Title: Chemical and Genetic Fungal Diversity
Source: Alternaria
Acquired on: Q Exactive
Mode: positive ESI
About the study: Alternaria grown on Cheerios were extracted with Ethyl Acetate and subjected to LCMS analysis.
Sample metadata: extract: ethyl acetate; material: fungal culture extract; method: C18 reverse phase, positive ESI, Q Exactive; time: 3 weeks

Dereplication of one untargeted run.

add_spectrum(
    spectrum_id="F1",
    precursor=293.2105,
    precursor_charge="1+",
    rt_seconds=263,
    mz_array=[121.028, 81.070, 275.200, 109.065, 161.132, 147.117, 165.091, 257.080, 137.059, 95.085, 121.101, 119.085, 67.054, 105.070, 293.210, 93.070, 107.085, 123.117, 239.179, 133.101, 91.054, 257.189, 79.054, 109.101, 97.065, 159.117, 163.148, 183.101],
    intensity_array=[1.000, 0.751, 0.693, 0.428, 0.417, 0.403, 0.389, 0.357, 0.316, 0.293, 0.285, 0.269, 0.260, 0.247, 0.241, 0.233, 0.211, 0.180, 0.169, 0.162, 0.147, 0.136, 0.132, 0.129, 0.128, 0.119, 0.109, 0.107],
    label=["C7H5O2+", "C6H9+", "C18H27O2+ (H2O lost)", "C7H9O+", "C12H17+", "C11H15+", "C10H13O2+", "", "C8H9O2+", "C7H11+", "", "C9H11+", "C5H7+", "C8H9+", "precursor", "C7H9+", "C8H11+", "C9H15+", "C18H23+ (3 H2O lost)", "C10H13+", "C7H7+", "C18H25O+ (2 H2O lost)", "C6H7+", "C8H13+", "C6H9O+", "C12H15+", "C12H19+", "C10H15O3+"]
)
The ion is C18H29O3+. Estimated probability 1.00.

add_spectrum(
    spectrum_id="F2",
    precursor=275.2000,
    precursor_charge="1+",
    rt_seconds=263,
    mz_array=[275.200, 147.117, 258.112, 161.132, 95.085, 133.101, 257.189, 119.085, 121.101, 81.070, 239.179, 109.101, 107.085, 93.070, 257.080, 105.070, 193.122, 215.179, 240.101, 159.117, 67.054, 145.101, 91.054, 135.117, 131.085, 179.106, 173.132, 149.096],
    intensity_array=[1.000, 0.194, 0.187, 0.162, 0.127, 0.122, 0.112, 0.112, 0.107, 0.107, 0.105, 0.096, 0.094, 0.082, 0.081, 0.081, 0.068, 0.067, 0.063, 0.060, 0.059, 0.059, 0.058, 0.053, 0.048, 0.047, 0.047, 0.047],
    label=["precursor", "C11H15+", "", "C12H17+", "C7H11+", "C10H13+", "C18H25O+ (H2O lost)", "C9H11+", "", "C6H9+", "C18H23+ (2 H2O lost)", "C8H13+", "C8H11+", "C7H9+", "", "C8H9+", "C12H17O2+ (C6H10 lost)", "C16H23+ (C2H4O2 lost)", "", "C12H15+", "C5H7+", "C11H13+", "C7H7+", "C10H15+", "C10H11+", "C11H15O2+ (C7H12 lost)", "C13H17+", "C10H13O+"]
)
The ion is C18H27O2+. Class: Fatty Acyls. Estimated probability 1.00. May be an in-source fragment of F1.

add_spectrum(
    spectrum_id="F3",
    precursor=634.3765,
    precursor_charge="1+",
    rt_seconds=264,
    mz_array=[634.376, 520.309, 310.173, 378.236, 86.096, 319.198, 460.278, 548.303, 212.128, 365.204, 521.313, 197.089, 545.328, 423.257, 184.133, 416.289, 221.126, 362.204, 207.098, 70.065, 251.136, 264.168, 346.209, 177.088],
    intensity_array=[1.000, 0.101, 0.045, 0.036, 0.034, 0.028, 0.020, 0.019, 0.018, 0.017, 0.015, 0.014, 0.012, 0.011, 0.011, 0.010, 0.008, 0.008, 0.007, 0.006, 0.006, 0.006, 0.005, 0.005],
    label=["precursor", "C24H43N5NaO6+", "C13H25N3NaO4+", "C18H33N3NaO4+", "C5H12N+", "C16H28N2NaO3+", "", "C25H43N5NaO7+ (C5H10O lost)", "C11H18NO3+", "C17H30N2NaO5+", "", "C7H14N2NaO3+", "C27H46N4NaO6+ (C3H7NO2 lost)", "C19H36N4NaO5+", "C10H18NO2+", "", "C10H18N2NaO2+", "", "C10H16NaO3+", "C4H8N+", "C11H20N2NaO3+", "C12H23N3NaO2+", "", "C9H14NaO2+"]
)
C30H53N5NaO8+; most likely C30H53N5O8 as [M+Na]+. No structure assigned. Class: Peptidomimetics. Estimated probability 0.98.

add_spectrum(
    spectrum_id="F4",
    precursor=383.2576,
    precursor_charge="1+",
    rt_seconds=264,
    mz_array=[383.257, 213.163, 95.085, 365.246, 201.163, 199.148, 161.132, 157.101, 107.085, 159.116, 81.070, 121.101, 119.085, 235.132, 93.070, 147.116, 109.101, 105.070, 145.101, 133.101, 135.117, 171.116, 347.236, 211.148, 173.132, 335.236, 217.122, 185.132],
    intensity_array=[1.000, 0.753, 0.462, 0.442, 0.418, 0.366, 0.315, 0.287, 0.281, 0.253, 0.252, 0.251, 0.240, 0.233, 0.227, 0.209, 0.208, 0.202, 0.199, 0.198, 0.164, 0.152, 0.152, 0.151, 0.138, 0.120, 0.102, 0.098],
    label=["precursor", "C16H21+", "C7H11+", "C25H33O2+ (H2O lost)", "C15H21+", "C15H19+", "C12H17+", "C12H13+", "C8H11+", "C12H15+", "C6H9+", "", "C9H11+", "", "C7H9+", "C11H15+", "C8H13+", "C8H9+", "C11H13+", "C10H13+", "C10H15+", "C13H15+", "C25H31O+ (2 H2O lost)", "C16H19+", "C13H17+", "", "C14H17O2+", "C14H17+"]
)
Level 3: related to the [M+H-H2O]+ ion of 9-acetyl-17-hydroxy-10,14-dimethyl-20-oxahexacyclo[11.9.0.0<2,10>.0<4,9>.0<14, 19>.0<19,21>]docosane, CC(=O)C12CCCCC1CC1C3CC4OC45CC(O)CCC5(C)C3CCC12C, with +O -H2 (+13.9793 Da). Ion formula C25H35O3+. Treat the relationship as a lead only.

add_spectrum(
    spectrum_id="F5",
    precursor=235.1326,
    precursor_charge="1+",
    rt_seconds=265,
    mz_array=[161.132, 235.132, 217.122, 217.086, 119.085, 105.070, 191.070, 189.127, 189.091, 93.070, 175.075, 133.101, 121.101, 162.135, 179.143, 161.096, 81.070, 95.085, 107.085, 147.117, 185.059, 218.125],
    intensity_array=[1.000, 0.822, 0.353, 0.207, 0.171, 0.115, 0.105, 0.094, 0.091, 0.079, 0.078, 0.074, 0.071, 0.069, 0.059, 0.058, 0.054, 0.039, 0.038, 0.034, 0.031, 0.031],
    label=["C12H17+ (C2H2O3 lost)", "precursor", "C14H17O2+ (H2O lost)", "", "C9H11+", "C8H9+", "C11H11O3+ (C3H8 lost)", "C13H17O+ (CH2O2 lost)", "C12H13O2+ (C2H6O lost)", "C7H9+", "C11H11O2+ (C3H8O lost)", "C10H13+", "", "", "C12H19O+ (C2O2 lost)", "C11H13O+ (C3H6O2 lost)", "C6H9+", "", "", "", "", ""]
)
The ion is C14H19O3+. Estimated probability 1.00.

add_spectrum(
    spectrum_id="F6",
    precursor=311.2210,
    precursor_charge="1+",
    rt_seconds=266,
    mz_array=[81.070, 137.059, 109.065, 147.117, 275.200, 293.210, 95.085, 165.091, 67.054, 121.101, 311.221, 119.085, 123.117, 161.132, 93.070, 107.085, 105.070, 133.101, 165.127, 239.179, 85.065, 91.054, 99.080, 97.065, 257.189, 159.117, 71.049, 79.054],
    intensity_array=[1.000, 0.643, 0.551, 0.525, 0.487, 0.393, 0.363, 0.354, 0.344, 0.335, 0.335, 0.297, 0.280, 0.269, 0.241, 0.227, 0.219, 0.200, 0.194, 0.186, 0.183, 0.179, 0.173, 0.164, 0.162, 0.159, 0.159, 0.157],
    label=["C6H9+", "C8H9O2+", "C7H9O+", "C11H15+", "C18H27O2+ (2 H2O lost)", "C18H29O3+ (H2O lost)", "C7H11+", "C10H13O2+", "C5H7+", "", "precursor", "C9H11+", "C9H15+", "C12H17+", "C7H9+", "C8H11+", "C8H9+", "C10H13+", "C11H17O+", "C18H23+ (H8O4 lost)", "C5H9O+", "C7H7+", "C6H11O+", "C6H9O+", "C18H25O+ (3 H2O lost)", "C12H15+", "C4H7O+", "C6H7+"]
)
The ion is C18H31O4+. Estimated probability 1.00.

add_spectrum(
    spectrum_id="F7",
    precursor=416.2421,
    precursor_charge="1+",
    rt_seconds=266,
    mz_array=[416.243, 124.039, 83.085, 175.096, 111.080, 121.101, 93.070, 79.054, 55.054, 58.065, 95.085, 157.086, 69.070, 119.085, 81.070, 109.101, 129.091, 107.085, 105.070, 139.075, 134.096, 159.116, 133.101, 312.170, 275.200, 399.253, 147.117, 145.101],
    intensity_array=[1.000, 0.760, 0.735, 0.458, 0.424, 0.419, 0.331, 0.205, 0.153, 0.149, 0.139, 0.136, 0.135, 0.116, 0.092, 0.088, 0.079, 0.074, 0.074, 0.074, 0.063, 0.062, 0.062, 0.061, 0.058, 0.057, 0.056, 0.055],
    label=["precursor", "C6H6NO2+", "C6H11+", "C8H15O4+", "C7H11O+", "", "C7H9+", "C6H7+", "C4H7+", "C3H8N+", "C7H11+", "C8H13O3+", "C5H9+", "C9H11+", "C6H9+", "C8H13+", "C7H13O2+", "C8H11+", "C8H9+", "C8H11O2+", "C9H12N+", "C12H15+", "C10H13+", "", "C18H27O2+", "", "C11H15+", "C11H13+"]
)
Ion formula probably C24H34NO5+. Estimated probability 0.78.

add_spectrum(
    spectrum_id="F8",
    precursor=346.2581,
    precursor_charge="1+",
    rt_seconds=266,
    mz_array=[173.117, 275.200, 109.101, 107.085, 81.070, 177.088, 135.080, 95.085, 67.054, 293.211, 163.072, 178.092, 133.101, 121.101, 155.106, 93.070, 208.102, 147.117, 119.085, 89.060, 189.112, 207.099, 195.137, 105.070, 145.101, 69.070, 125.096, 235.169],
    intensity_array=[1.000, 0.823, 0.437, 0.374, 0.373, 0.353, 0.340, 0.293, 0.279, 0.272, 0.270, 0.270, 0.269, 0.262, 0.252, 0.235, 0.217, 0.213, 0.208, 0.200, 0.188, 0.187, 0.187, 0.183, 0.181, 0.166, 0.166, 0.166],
    label=["C9H17O3+", "C18H27O2+ (H9NO3 lost)", "C8H13+", "C8H11+", "C6H9+", "", "C9H11O+", "C7H11+", "C5H7+", "C18H29O3+ (2 H2O + NH3 lost)", "", "", "C10H13+", "", "C9H15O2+", "C7H9+", "", "C11H15+", "C9H11+", "", "C9H17O4+", "", "", "C8H9+", "C11H13+", "C5H9+", "C8H13O+", "C15H23O2+"]
)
C18H36NO5+; most likely C18H32O5 as [M+NH4]+. No structure assigned. Class: Fatty Acyls. Estimated probability 0.98.

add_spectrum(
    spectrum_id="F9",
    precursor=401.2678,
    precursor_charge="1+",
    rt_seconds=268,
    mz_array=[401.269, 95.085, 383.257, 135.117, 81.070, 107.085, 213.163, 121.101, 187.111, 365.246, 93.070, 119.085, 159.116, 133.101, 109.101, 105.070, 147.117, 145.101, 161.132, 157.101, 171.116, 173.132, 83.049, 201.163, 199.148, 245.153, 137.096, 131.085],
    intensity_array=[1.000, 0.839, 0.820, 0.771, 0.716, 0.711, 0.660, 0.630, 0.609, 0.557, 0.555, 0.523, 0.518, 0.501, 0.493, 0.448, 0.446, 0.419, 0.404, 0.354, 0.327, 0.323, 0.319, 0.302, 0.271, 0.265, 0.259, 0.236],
    label=["precursor", "C7H11+", "C25H35O3+ (H2O lost)", "C10H15+", "C6H9+", "C8H11+", "C16H21+", "", "C13H15O+", "C25H33O2+ (2 H2O lost)", "C7H9+", "C9H11+", "C12H15+", "C10H13+", "C8H13+", "C8H9+", "C11H15+", "C11H13+", "C12H17+", "C12H13+", "C13H15+", "C13H17+", "C5H7O+", "C15H21+", "C15H19+", "C16H21O2+", "C9H13O+", "C10H11+"]
)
The ion is C25H37O4+. Estimated probability 1.00.

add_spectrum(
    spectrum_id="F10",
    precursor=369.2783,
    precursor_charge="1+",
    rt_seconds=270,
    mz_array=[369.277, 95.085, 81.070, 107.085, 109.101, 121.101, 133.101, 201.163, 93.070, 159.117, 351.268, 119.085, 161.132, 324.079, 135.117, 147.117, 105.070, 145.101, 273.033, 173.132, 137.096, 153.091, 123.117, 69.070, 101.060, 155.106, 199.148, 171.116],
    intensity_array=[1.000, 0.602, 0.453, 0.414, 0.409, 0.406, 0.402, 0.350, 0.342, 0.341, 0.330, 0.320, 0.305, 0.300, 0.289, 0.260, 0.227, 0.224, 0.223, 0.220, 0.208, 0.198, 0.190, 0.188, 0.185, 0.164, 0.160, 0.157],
    label=["precursor", "C7H11+", "C6H9+", "C8H11+", "C8H13+", "", "C10H13+", "C15H21+", "C7H9+", "C12H15+", "C25H35O+ (H2O lost)", "C9H11+", "C12H17+", "", "C10H15+", "C11H15+", "C8H9+", "C11H13+", "", "C13H17+", "C9H13O+", "C9H13O2+", "C9H15+", "C5H9+", "C5H9O2+", "C9H15O2+", "C15H19+", "C13H15+"]
)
The ion is C25H37O2+. Estimated probability 1.00.

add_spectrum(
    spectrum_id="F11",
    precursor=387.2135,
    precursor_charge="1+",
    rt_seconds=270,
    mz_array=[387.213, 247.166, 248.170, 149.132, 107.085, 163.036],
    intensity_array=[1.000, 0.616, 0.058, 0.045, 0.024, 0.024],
    label=["precursor", "C14H24NaO2+", "", "C11H17+", "", ""]
)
C21H32NaO5+; most likely C21H32O5 as [M+Na]+. No structure assigned. Estimated probability 0.96.
Ranked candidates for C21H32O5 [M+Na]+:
- Talarolutin B, CC1CC(=O)C2=C(O1)OC1(C)CCC3C(C)(C)C(O)CC(O)C3(C)C1C2, p=21%
- Tricycloalternarene 6a, CC(CCC(O)C(C)(C)O)C1=CCC2(C)OC3=C(CC12)C(=O)CCC3O, p=11%
- Tricycloalternarene E, CC(CO)CCCC(C)C1=CCC2(C)OC3=C(CC12O)C(=O)C(O)CC3, p=11%
- Tricycloalternarene 6b, CC(CCC(O)C(C)(C)O)C1=CCC2(C)OC3=C(CC12)C(=O)C(O)CC3, p=8%
- not listed, p=49%

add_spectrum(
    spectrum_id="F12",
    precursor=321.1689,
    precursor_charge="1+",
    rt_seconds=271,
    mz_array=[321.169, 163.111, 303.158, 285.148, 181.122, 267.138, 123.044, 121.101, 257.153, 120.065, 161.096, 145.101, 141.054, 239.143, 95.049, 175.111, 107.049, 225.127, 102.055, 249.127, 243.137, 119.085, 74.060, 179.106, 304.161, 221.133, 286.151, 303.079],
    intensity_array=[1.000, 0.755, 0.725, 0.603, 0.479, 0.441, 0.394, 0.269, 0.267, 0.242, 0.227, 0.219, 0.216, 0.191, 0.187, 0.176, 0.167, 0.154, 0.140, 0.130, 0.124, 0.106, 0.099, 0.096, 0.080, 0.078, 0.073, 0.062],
    label=["precursor", "C11H15O+", "C18H23O4+ (H2O lost)", "C18H21O3+ (2 H2O lost)", "C11H17O2+", "C18H19O2+ (3 H2O lost)", "C7H7O2+", "", "C17H21O2+ (CH2O2 + H2O lost)", "", "C11H13O+", "C11H13+", "C7H9O3+", "C17H19O+ (CH6O4 lost)", "C6H7O+", "C12H15O+", "C7H7O+", "C16H17O+ (C2H8O4 lost)", "", "C18H17O+ (H8O4 lost)", "C16H19O2+ (C2H6O3 lost)", "C9H11+", "", "C11H15O2+", "", "C17H17+", "", ""]
)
C18H25O5+; most likely C18H24O5 as [M+H]+. No structure assigned. Estimated probability 0.97.
Ranked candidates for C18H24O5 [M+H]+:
- CC12CCC3C(CCC4(O)C(O)C(=O)C=CC34O)C1CCC2=O, p=4%
- Tricycloalternarene L, CC(CCC(=O)O)C1=CCC2(C)OC3=C(CC12)C(=O)CCC3O, p=3%
- Tricycloalternarene a, CC(CCC(=O)O)C1=CCC2(C)OC3=C(CC12)C(=O)C(O)CC3, p=3%
- not listed, p=90%

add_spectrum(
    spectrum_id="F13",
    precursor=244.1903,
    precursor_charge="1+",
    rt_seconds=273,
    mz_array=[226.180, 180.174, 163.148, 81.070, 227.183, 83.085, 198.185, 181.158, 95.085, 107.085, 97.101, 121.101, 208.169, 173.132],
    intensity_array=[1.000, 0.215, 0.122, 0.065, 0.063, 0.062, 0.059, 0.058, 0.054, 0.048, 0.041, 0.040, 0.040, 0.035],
    label=["C13H24NO2+ (H2O lost)", "C12H22N+ (CH2O2 + H2O lost)", "C12H19+ (CH7NO3 lost)", "C6H9+", "", "C6H11+", "C12H24NO+ (CH2O2 lost)", "C12H21O+ (CH5NO2 lost)", "C7H11+", "C8H11+", "C7H13+", "", "", ""]
)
C13H26NO3+; most likely C13H25NO3 as [M+H]+. No structure assigned. Class: Fatty Acyls. Estimated probability 0.99.
Ranked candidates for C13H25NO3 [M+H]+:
- 13-amino-13-oxotridecanoic acid, NC(=O)CCCCCCCCCCCC(=O)O (in silico), p=21%
- not listed, p=79%

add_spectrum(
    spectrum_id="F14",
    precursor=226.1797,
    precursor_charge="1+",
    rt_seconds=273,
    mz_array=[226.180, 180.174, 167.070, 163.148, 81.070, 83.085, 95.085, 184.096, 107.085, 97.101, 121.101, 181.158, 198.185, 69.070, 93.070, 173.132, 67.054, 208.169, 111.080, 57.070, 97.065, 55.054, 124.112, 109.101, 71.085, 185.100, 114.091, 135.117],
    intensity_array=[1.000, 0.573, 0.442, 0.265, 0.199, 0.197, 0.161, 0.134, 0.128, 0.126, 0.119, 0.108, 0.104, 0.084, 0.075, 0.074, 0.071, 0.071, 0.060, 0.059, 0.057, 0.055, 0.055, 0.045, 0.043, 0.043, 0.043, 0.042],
    label=["precursor", "C12H22N+ (CH2O2 lost)", "", "C12H19+ (CH5NO2 lost)", "C6H9+", "C6H11+", "C7H11+", "", "C8H11+", "C7H13+", "", "C12H21O+ (CH3NO lost)", "C12H24NO+ (CO lost)", "C5H9+", "C7H9+", "C13H17+ (2 H2O + NH3 lost)", "C5H7+", "C13H22NO+ (H2O lost)", "C7H11O+", "C4H9+", "C6H9O+", "C4H7+", "C8H14N+", "C8H13+", "C5H11+", "", "C6H12NO+", "C10H15+ (C3H9NO2 lost)"]
)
The ion is C13H24NO2+. Estimated probability 1.00.

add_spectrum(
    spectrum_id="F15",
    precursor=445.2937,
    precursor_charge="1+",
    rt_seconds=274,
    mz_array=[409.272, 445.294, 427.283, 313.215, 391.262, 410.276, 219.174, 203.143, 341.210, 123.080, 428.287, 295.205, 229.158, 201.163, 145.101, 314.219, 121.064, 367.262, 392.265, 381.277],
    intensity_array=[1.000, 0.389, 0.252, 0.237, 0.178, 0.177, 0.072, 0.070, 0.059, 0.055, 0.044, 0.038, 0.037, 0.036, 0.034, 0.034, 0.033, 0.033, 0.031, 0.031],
    label=["C27H37O3+ (2 H2O lost)", "precursor", "C27H39O4+ (H2O lost)", "C21H29O2+", "C27H35O2+ (3 H2O lost)", "", "C15H23O+", "C14H19O+", "C22H29O3+", "C8H11O+", "", "", "", "", "", "", "", "", "", ""]
)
The ion is C27H41O5+. Estimated probability 1.00.

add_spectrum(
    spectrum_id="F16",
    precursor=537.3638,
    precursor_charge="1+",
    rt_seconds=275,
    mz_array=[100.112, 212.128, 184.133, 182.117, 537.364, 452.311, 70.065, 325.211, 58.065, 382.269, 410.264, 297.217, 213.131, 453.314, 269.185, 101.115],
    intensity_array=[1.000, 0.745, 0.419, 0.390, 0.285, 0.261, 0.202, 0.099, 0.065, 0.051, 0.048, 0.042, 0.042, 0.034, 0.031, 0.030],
    label=["C6H14N+", "C11H18NO3+", "C10H18NO2+", "C10H16NO2+", "precursor", "C24H42N3O5+ (C4H7NO lost)", "C4H8N+", "C17H29N2O4+", "C3H8N+", "C20H36N3O4+", "C21H36N3O5+", "C16H29N2O3+", "", "", "", ""]
)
C28H49N4O6+; most likely C28H48N4O6 as [M+H]+. No structure assigned. Class: Peptidomimetics. Estimated probability 0.93.

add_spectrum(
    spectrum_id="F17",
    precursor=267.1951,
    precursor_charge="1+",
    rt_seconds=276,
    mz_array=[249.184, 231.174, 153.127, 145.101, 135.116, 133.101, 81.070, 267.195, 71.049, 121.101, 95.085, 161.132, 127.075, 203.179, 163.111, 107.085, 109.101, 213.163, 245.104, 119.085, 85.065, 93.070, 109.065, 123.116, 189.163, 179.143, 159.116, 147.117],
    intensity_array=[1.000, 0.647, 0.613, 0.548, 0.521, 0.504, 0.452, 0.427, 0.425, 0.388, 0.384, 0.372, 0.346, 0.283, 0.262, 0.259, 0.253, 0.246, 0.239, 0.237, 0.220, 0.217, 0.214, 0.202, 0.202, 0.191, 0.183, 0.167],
    label=["C16H25O2+ (H2O lost)", "C16H23O+ (2 H2O lost)", "C10H17O+", "C11H13+", "C10H15+", "C10H13+", "C6H9+", "precursor", "C4H7O+", "", "C7H11+", "C12H17+", "C7H11O2+", "C15H23+ (CH2O2 + H2O lost)", "C11H15O+", "C8H11+", "C8H13+", "C16H21+ (3 H2O lost)", "", "C9H11+", "C5H9O+", "C7H9+", "C7H9O+", "C9H15+", "C14H21+ (C2H6O3 lost)", "C12H19O+ (C4H8O2 lost)", "", "C11H15+"]
)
The ion is C16H27O3+. Estimated probability 0.99.

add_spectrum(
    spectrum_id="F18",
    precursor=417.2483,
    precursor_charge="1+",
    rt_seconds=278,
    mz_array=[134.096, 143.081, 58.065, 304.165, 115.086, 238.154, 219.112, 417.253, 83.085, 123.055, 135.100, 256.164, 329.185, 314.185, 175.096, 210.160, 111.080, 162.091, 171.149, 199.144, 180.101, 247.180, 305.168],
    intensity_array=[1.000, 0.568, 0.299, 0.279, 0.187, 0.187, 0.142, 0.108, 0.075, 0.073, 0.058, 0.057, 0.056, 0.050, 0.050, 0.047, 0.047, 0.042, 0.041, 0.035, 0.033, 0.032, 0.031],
    label=["C9H12N+", "C6H11N2O2+", "C3H8N+", "C16H22N3O3+", "C5H11N2O+", "C12H20N3O2+", "C12H15N2O2+", "precursor", "C6H11+", "C6H7N2O+", "", "C12H22N3O3+", "C19H25N2O3+ (C3H8N2O lost)", "C18H24N3O2+", "C8H15O4+", "C11H20N3O+", "C7H11O+", "C10H12NO+", "C9H19N2O+", "", "", "", ""]
)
C22H33N4O4+; most likely C22H32N4O4 as [M+H]+. No structure assigned. Class: Carboxylic acids and derivatives. Estimated probability 1.00.
Ranked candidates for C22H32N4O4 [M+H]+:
- CC(C)CC1N=C(O)C(C)N(C)C(=O)CN=C(O)C(Cc2ccccc2)N(C)C1=O, p=14%
- CC(C)CC1NC(=O)C(Cc2ccccc2)N(C)C(=O)CNC(=O)C(C)N(C)C1=O (in silico), p=3%
- not listed, p=83%

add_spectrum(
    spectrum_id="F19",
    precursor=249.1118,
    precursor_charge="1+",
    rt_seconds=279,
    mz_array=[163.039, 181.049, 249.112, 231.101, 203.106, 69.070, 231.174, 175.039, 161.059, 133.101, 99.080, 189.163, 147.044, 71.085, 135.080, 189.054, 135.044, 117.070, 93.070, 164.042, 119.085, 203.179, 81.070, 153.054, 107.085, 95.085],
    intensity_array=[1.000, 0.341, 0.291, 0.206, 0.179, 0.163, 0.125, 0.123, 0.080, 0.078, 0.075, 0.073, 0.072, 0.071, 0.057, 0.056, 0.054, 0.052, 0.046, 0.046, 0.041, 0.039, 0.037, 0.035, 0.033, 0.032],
    label=["C9H7O3+ (C5H10O lost)", "C9H9O4+ (C5H8 lost)", "precursor", "C14H15O3+ (H2O lost)", "C13H15O2+ (CH2O2 lost)", "C5H9+", "", "C10H7O3+ (C4H10O lost)", "C10H9O2+ (C4H8O2 lost)", "C10H13+", "C6H11O+", "", "C9H7O2+", "C5H11+", "C9H11O+", "C11H9O3+ (C3H8O lost)", "C8H7O2+", "C9H9+", "C7H9+", "", "C9H11+", "", "", "", "", ""]
)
The ion is C14H17O4+. Estimated probability 0.99.

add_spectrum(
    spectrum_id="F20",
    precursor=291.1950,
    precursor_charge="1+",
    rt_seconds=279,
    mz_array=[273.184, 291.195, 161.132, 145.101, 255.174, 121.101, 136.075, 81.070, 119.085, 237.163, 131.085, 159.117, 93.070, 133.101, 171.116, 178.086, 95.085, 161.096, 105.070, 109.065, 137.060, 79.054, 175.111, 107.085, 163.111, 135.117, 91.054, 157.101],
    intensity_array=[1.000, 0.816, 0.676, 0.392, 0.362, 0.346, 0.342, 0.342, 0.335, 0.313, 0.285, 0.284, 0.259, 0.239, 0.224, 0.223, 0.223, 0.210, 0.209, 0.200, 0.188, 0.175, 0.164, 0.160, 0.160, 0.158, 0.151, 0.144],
    label=["C18H25O2+ (H2O lost)", "precursor", "C12H17+", "C11H13+", "C18H23O+ (2 H2O lost)", "", "", "C6H9+", "C9H11+", "C18H21+ (3 H2O lost)", "C10H11+", "C12H15+", "C7H9+", "C10H13+", "C13H15+", "", "C7H11+", "C11H13O+", "C8H9+", "C7H9O+", "C8H9O2+", "C6H7+", "C12H15O+", "C8H11+", "C11H15O+", "C10H15+", "C7H7+", "C12H13+"]
)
The ion is C18H27O3+. Estimated probability 1.00.

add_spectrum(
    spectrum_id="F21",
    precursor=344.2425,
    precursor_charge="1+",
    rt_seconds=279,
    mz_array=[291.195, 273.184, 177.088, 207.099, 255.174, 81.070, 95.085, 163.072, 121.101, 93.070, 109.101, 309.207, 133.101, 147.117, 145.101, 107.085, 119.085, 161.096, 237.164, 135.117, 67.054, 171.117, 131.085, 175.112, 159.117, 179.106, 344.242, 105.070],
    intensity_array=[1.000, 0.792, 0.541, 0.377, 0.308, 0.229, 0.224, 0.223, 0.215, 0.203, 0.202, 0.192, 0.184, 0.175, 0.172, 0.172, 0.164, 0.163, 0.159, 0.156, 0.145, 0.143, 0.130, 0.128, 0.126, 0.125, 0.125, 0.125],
    label=["C18H27O3+ (2 H2O + NH3 lost)", "C18H25O2+ (H9NO3 lost)", "", "", "C18H23O+ (H11NO4 lost)", "C6H9+", "C7H11+", "", "", "C7H9+", "C8H13+", "", "C10H13+", "C11H15+", "C11H13+", "C8H11+", "C9H11+", "C11H13O+", "", "C10H15+", "C5H7+", "C13H15+", "C10H11+", "C12H15O+", "C12H15+", "C11H15O2+", "precursor", "C8H9+"]
)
C18H34NO5+; most likely C18H30O5 as [M+NH4]+. No structure assigned. Estimated probability 0.93.

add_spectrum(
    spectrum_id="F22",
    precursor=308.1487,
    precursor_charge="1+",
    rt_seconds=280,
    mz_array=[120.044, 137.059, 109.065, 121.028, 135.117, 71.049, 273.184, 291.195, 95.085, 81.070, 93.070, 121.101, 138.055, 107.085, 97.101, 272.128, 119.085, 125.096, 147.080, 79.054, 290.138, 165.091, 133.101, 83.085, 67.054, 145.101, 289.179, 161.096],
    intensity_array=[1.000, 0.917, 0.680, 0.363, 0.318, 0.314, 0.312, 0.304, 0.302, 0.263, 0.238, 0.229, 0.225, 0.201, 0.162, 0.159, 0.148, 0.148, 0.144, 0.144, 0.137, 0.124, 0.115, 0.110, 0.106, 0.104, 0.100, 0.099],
    label=["C7H6NO+", "C8H9O2+", "C7H9O+", "C7H5O2+", "C10H15+", "C4H7O+", "", "", "C7H11+", "C6H9+", "C7H9+", "", "C7H8NO2+", "C8H11+", "C7H13+", "C16H18NO3+ (2 H2O lost)", "C9H11+", "C8H13O+", "C10H11O+", "C6H7+", "C16H20NO4+ (H2O lost)", "C10H13O2+", "C10H13+", "C6H11+", "C5H7+", "C11H13+", "", "C11H13O+"]
)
C16H22NO5+; most likely C16H21NO5 as [M+H]+. No structure assigned. Estimated probability 0.98.
